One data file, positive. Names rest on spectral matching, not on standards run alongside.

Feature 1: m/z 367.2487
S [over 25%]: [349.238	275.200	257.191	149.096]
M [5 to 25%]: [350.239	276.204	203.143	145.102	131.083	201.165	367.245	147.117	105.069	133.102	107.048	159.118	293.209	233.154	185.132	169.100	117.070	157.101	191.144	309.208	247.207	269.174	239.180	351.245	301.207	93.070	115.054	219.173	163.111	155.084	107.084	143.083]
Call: The ion is C21H35O5+. (p = 0.98). Elutes at 3.3 min.
Assigned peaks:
- m/z 93.070 C7H9+
- m/z 107.048 C7H7O+
- m/z 115.054 C9H7+
- m/z 117.070 C9H9+
- m/z 133.102 C10H13+
- m/z 145.102 C11H13+
- m/z 147.117 C11H15+
- m/z 149.096 C10H13O+
- m/z 157.101 C12H13+
- m/z 159.118 C12H15+
- m/z 163.111 C11H15O+
- m/z 185.132 C14H17+
- m/z 201.165 C15H21+
- m/z 203.143 C14H19O+
- m/z 219.173 C15H23O+
- m/z 233.154 C15H21O2+
- m/z 239.180 C18H23+
- m/z 247.207 C17H27O+
- m/z 257.191 C18H25O+
- m/z 269.174 C15H25O4+ (loss of C6H10O)
- m/z 275.200 C18H27O2+ (loss of C3H8O3)
- m/z 293.209 C18H29O3+ (loss of C3H6O2)
- m/z 349.238 C21H33O4+ (loss of H2O)
- m/z 367.245 precursor

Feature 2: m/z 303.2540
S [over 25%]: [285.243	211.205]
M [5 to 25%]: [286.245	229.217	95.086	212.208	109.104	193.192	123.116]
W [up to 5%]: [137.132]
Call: [M+H]+ of MG 14:0, C17H34O4; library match, given at the level the spectrum supports. Compound class: monoacylglycerol. Elutes at 4.3 min.
Assigned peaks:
- m/z 95.086 C7H11+
- m/z 123.116 C9H15+
- m/z 137.132 C10H17+
- m/z 211.205 C14H27O+ (loss of C3H8O3)
- m/z 229.217 C14H29O2+ (loss of C3H6O2)
- m/z 285.243 C17H33O3+ (loss of H2O)

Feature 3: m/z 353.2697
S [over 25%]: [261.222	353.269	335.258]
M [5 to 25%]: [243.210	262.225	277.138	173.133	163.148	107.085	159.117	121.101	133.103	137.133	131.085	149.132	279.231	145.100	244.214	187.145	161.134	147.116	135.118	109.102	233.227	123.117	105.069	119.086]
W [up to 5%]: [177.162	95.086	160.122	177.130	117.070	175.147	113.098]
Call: The ion is C21H37O4+. Likely class: Fatty Acyls. (p = 1.00). Elutes at 4.5 min.
Assigned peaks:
- m/z 95.086 C7H11+
- m/z 107.085 C8H11+
- m/z 109.102 C8H13+
- m/z 119.086 C9H11+
- m/z 121.101 C9H13+
- m/z 123.117 C9H15+
- m/z 131.085 C10H11+
- m/z 135.118 C10H15+
- m/z 137.133 C10H17+
- m/z 145.100 C11H13+
- m/z 147.116 C11H15+
- m/z 149.132 C11H17+
- m/z 159.117 C12H15+
- m/z 163.148 C12H19+
- m/z 173.133 C13H17+
- m/z 233.227 C17H29+
- m/z 243.210 C18H27+
- m/z 261.222 C18H29O+ (loss of C3H8O3)
- m/z 279.231 C18H31O2+ (loss of C3H6O2)
- m/z 335.258 C21H35O3+ (loss of H2O)
- m/z 353.269 precursor

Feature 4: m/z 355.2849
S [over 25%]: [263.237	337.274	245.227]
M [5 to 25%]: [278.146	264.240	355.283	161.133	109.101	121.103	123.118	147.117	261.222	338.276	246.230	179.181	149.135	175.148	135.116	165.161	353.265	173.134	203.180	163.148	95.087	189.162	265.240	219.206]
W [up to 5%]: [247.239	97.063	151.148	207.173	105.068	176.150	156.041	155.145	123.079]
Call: The ion is C21H39O4+. Likely class: Fatty Acyls. (p = 1.00). Elutes at 5.3 min.
Assigned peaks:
- m/z 95.087 C7H11+
- m/z 109.101 C8H13+
- m/z 123.118 C9H15+
- m/z 135.116 C10H15+
- m/z 147.117 C11H15+
- m/z 151.148 C11H19+
- m/z 161.133 C12H17+
- m/z 163.148 C12H19+
- m/z 175.148 C13H19+
- m/z 207.173 C14H23O+
- m/z 245.227 C18H29+
- m/z 261.222 C18H29O+ (loss of C3H10O3)
- m/z 263.237 C18H31O+ (loss of C3H8O3)
- m/z 337.274 C21H37O3+ (loss of H2O)
- m/z 355.283 precursor

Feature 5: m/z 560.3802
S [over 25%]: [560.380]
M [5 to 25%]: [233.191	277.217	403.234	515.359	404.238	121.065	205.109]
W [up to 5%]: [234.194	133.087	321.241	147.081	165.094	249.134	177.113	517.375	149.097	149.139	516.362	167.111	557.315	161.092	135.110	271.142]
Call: The ion is C29H54NO9+. (p = 0.92). Elutes at 6.6 min.
Assigned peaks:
- m/z 121.065 C8H9O+
- m/z 147.081 C10H11O+
- m/z 149.097 C10H13O+
- m/z 177.113 C8H17O4+
- m/z 205.109 C12H15NO2+•
- m/z 233.191 C16H25O+
- m/z 249.134 C11H21O6+
- m/z 271.142 C13H21NO5+•
- m/z 277.217 C18H29O2+
- m/z 321.241 C20H33O3+
- m/z 403.234 C20H35O8+
- m/z 515.359 C28H51O8+ (loss of CH3NO)
- m/z 517.375 C28H53O8+ (loss of HNCO)
- m/z 560.380 precursor

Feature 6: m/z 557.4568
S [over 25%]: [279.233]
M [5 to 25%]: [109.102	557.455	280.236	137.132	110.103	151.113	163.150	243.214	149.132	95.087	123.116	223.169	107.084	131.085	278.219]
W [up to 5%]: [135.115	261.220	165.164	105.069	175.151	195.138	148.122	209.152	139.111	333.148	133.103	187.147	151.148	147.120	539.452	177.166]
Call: The ion is C36H61O4+. Likely class: Fatty Acyls. (p = 1.00). Elutes at 7.5 min.
Assigned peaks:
- m/z 105.069 C8H9+
- m/z 109.102 C8H13+
- m/z 131.085 C10H11+
- m/z 137.132 C10H17+
- m/z 139.111 C9H15O+
- m/z 149.132 C11H17+
- m/z 165.164 C12H21+
- m/z 195.138 C12H19O2+
- m/z 209.152 C13H21O2+
- m/z 223.169 C14H23O2+
- m/z 261.220 C18H29O+
- m/z 279.233 C18H31O2+
- m/z 557.455 precursor

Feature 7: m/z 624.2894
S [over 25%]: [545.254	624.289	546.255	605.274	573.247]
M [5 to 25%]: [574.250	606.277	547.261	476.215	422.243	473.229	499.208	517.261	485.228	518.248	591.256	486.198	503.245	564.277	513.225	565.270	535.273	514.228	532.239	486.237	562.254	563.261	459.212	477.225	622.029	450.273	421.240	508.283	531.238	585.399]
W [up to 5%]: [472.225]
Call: Formula C35H35F2N7O2 ([M+H]+), rings plus double bonds: 21. No structure assigned. Elutes at 9.2 min.
Assigned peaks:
- m/z 499.208 C28H25F2N6O+
- m/z 503.245 C32H31N4O2+
- m/z 513.225 C33H29N4O2+
- m/z 517.261 C33H33N4O2+
- m/z 562.254 C33H30F2N7+ (loss of C2H6O2)
- m/z 564.277 C34H35FN5O2+ (loss of CHFN2)
- m/z 565.270 C33H34FN6O2+ (loss of C2H2FN)
- m/z 573.247 C34H29F2N7+•
- m/z 574.250 C34H30F2N7+ (loss of CH6O2)
- m/z 605.274 C35H33F2N7O+•
- m/z 624.289 precursor

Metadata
Source: Cyanobacteria
Instrument: maXis
Project: Cyanobacteria Plate 32 33 34
